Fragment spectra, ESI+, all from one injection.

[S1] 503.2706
strong (>30%): 132.1020 [C6H14NO2+] 198.1125 [C10H16NO3+] 326.1712 [C15H24N3O5+] 372.1765 [C16H26N3O7+] 485.2609 [C22H37N4O8+ (loss of H2O)]
medium (5-30%): 241.0820 [C10H13N2O5+] 261.1445 [C11H21N2O5+] 308.1607 [C15H22N3O4+] 354.1663 [C16H24N3O6+] 503.2720 [C22H39N4O9+ precursor]
Assignment: Likely formula C22H38N4O9 ([M+H]+, ion C22H39N4O9+). Estimated probability 0.99. Elutes at 188 s.

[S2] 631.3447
strong (>30%): 155.0816 [C7H11N2O2+] 183.1493 [C10H19N2O+] 211.1441 [C11H19N2O2+] 330.2024 [C15H28N3O5+]
medium (5-30%): 120.0808 [C8H10N+] 129.1022 302.1504 [C16H20N3O3+] 312.1917 [C15H26N3O4+] 399.2030 484.2918
Assignment: Likely formula C31H46N6O8 ([M+H]+, ion C31H47N6O8+). Likely class: Polypeptides. Estimated probability 0.94. Elutes at 189 s.

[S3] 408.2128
strong (>30%): 120.0808 [C8H10N+] 132.1019 [C6H14NO2+] 166.0863 [C9H12NO2+] 198.1124 [C10H16NO3+] 231.1129 [C13H15N2O2+] 277.1181 [C14H17N2O4+] 390.2024 [C20H28N3O5+ (loss of H2O)]
medium (5-30%): 243.1340 [C11H19N2O4+] 279.1707 [C15H23N2O3+] 291.1337 [C15H19N2O4+]
Assignment: Likely formula C20H29N3O6 ([M+H]+, ion C20H30N3O6+). Estimated probability 0.99. Elutes at 193 s.
Candidates for C20H29N3O6 [M+H]+, with the chance of each: CC(C)CC(NC(=O)CCC(N)C(=O)NC(Cc1ccccc1)C(=O)O)C(=O)O (in silico), p=0.09 | CCC(C)C(NC(=O)CCC(N)C(=O)O)C(=O)NC(Cc1ccccc1)C(=O)O, p=0.06 | none of these, p=0.85

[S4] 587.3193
strong (>30%): 183.1492 [C10H19N2O+] 211.1442 [C11H19N2O2+] 286.1762 [C13H24N3O4+]
medium (5-30%): 120.0808 [C8H10N+] 127.0866 [C6H11N2O+] 155.0816 [C7H11N2O2+] 189.1233 [C8H17N2O3+] 284.1394 [C16H18N3O2+] 287.1797 302.1499 [C16H20N3O3+]
Assignment: Likely formula C29H42N6O7 ([M+H]+, ion C29H43N6O7+). Estimated probability 0.98. Elutes at 194 s.
Candidates for C29H42N6O7 [M+H]+, with the chance of each: CC(C)CC(NC(=O)C1CCCN1C(=O)C(Cc1ccccc1)NC(=O)C1CCCN1C(=O)CN)C(=O)NCC(=O)O (in silico), p=0.13 | CCC(C)C(NC(=O)C1CCCN1C(=O)C(Cc1ccccc1)NC(=O)C1CCCN1C(=O)CN)C(=O)NCC(=O)O (in silico), p=0.06 | none of these, p=0.81

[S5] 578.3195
strong (>30%): 120.0808 [C8H10N+] 199.1805 [C11H23N2O+] 227.1755 [C12H23N2O2+] 235.1079 [C12H15N2O3+] 263.1028 [C13H15N2O4+] 352.1503 [C16H22N3O6+]
medium (5-30%): 129.1022 205.0820 [C7H13N2O5+] 229.1547 [C11H21N2O3+] 263.1390 [C14H19N2O3+]
Assignment: Likely formula C28H43N5O8 ([M+H]+, ion C28H44N5O8+). Estimated probability 0.98. Elutes at 198 s.

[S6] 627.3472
strong (>30%): 155.0815 [C7H11N2O2+] 229.1548 [C11H21N2O3+] 337.2235 365.2184 [C18H29N4O4+] 383.2290 [C18H31N4O5+] 484.2922 [C26H38N5O4+] 512.2865 [C27H38N5O5+] 627.3453 [C32H47N6O7+ precursor]
medium (5-30%): 245.1284 [C14H17N2O2+] 268.1656 [C13H22N3O3+]
Assignment: Likely formula C32H46N6O7 ([M+H]+, ion C32H47N6O7+). Estimated probability 0.91. Elutes at 200 s.
Candidates for C32H46N6O7 [M+H]+, with the chance of each: Isoleucine, L-prolyl-phenylalanyl-prolylglycyl-prolyl-, CCC(C)C(NC(=O)C1CCCN1C(=O)CNC(=O)C1CCCN1C(=O)C(Cc1ccccc1)NC(=O)C1CCCN1)C(=O)O, p=0.12 | CC(C)CC(NC(=O)C1CCCN1C(=O)CNC(=O)C1CCCN1C(=O)C(N)Cc1ccccc1)C(=O)N1CCCC1C(=O)O (in silico), p=0.03 | none of these, p=0.85

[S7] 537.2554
strong (>30%): 120.0808 [C8H10N+] 166.0863 [C9H12NO2+] 310.2125 [C16H28N3O3+] 326.1710 [C15H24N3O5+] 360.1556 [C18H22N3O5+] 519.2451 [C25H35N4O8+ (loss of H2O)]
medium (5-30%): 132.1020 [C6H14NO2+] 198.1125 [C10H16NO3+] 324.2282 [C17H30N3O3+] 423.2964
Assignment: Likely formula C25H36N4O9 ([M+H]+, ion C25H37N4O9+). Likely class: Carboxylic acids and derivatives. Estimated probability 0.98. Elutes at 201 s.

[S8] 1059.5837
strong (>30%): 229.1549 [C11H21N2O3+]
medium (5-30%): 155.0816 [C7H11N2O2+] 302.1500 [C16H20N3O3+] 376.2231 530.2974
weak (<5%): 230.1585
Assignment: The ion is C54H79N10O12+. Estimated probability 0.96. Elutes at 207 s.
Candidates for C27H39N5O6 [2M+H]+, with the chance of each: CCC(C)C(NC(=O)C1CCCN1C(=O)C(Cc1ccccc1)NC(=O)C1CCCN1C(=O)CN)C(=O)O, p=0.30 | CC(C)CC(NC(=O)C1CCCN1C(=O)C(Cc1ccccc1)NC(=O)C1CCCN1C(=O)CN)C(=O)O, p=0.21 | none of these, p=0.49

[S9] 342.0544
strong (>30%): 239.0274 [C13H7N2OS+] 241.0430 [C13H9N2OS+] 267.0223 285.0328 [C14H9N2O3S+ (loss of C2H3NO)] 342.0544 [C16H12N3O4S+ precursor]
medium (5-30%): 160.0216 [C9H6NS+] 208.0631 [C13H8N2O+•] 211.1077 296.0487 [C15H10N3O2S+ (loss of CH2O2)] 314.0593 [C15H12N3O3S+ (loss of CO)]
Assignment: The ion is C16H12N3O4S+. Estimated probability 0.95. Elutes at 212 s.

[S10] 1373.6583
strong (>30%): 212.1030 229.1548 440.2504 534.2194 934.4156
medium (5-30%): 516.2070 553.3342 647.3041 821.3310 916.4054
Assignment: No annotation. Elutes at 223 s.

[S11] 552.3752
strong (>30%): 211.1441 [C11H19N2O2+] 229.1548 [C11H21N2O3+]
medium (5-30%): 183.1492 [C10H19N2O+] 230.1584 324.2282 [C17H30N3O3+] 342.2386 [C17H32N3O4+] 552.3757 [C28H50N5O6+ precursor]
weak (<5%): 439.2914 [C22H39N4O5+]
Assignment: Likely formula C28H49N5O6 ([M+H]+, ion C28H50N5O6+). Estimated probability 0.98. Elutes at 229 s.
Candidates for C28H49N5O6 [M+H]+, with the chance of each: CC(C)CC(N)C(=O)N1CCCC1C(=O)NC(CC(C)C)C(=O)N1CCCC1C(=O)NC(CC(C)C)C(=O)O, p=0.33 | CCC(C)C(N)C(=O)N1CCCC1C(=O)NC(C(=O)N1CCCC1C(=O)NC(C(=O)O)C(C)CC)C(C)CC (in silico), p=0.10 | none of these, p=0.57

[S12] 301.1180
strong (>30%): 241.0970 [C14H13N2O2+ (loss of C2H4O2)] 255.1128 [C15H15N2O2+ (loss of CH2O2)] 283.1077 [C16H15N2O3+ (loss of H2O)]
medium (5-30%): 120.0808 [C8H10N+] 227.1178 [C14H15N2O+ (loss of C2H2O3)] 233.1649 256.1167 261.1596 284.1108 301.1181 [C16H17N2O4+ precursor]
Assignment: Likely formula C16H16N2O4 ([M+H]+, ion C16H17N2O4+). Estimated probability 0.82. Elutes at 231 s.
Candidates for C16H16N2O4 [M+H]+, with the chance of each: C=CC1=C(C)C(=CC2=C(C)C(=CCC(=O)O)C(=O)N2)NC1=O (in silico), p=0.05 | C=CC1=C(C)C(=O)NC1=CC1=C(C)C(=CCC(=O)O)C(=O)N1 (in silico), p=0.05 | none of these, p=0.90

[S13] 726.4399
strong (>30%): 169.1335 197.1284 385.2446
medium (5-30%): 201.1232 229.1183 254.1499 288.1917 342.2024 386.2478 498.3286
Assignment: Unassigned. Elutes at 240 s.

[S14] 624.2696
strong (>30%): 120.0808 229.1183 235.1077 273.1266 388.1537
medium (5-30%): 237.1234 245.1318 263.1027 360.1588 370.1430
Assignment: Unassigned. Elutes at 245 s.

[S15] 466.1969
strong (>30%): 466.1974 [C25H28N3O6+ precursor]
medium (5-30%): 163.0866 [C9H11N2O+] 285.1234 [C16H17N2O3+] 304.1179 [C16H18NO5+] 319.1286 [C16H19N2O5+] 406.1760 [C23H24N3O4+ (loss of C2H4O2)]
weak (<5%): 113.0596 [C6H9O2+] 115.0753 [C6H11O2+] 297.1237 [C17H17N2O3+] 448.1871 [C25H26N3O5+ (loss of H2O)]
Assignment: Likely formula C25H27N3O6 ([M+H]+, ion C25H28N3O6+). Estimated probability 0.98. Elutes at 294 s.
Candidates for C25H27N3O6 [M+H]+, with the chance of each: Uroerythrin, C=CC1=C(C)C(=O)N=C1C=c1[nH]c(=Cc2[nH]c(O)c(C)c2CCC(=O)O)c(CCC(=O)O)c1C, p=0.38 | C=CC1=C(C)C(=Cc2[nH]c(C=C3NC(=O)C(C)=C3CCC(=O)O)c(CCC(=O)O)c2C)NC1=O, p=0.32 | none of these, p=0.30

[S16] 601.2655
strong (>30%): 299.1390 [C17H19N2O3+]
medium (5-30%): 285.1233 [C16H17N2O3+] 300.1441 301.1182 [C16H17N2O4+] 301.1543 [C17H21N2O3+] 303.1338 [C16H19N2O4+]
Assignment: The ion is C33H37N4O7+. Estimated probability 0.95. Elutes at 334 s.

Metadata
Organism: Streptomyces sp.
Instrument: Q Exactive
Sample: extract: methanol; method: C18 reversed phase, positive mode DDA, Q Exactive; material: culture extract; medium: ISP-2 agar; time: 14 days
Study: 100 actinobacteria strains in ISP-2 media
MassIVE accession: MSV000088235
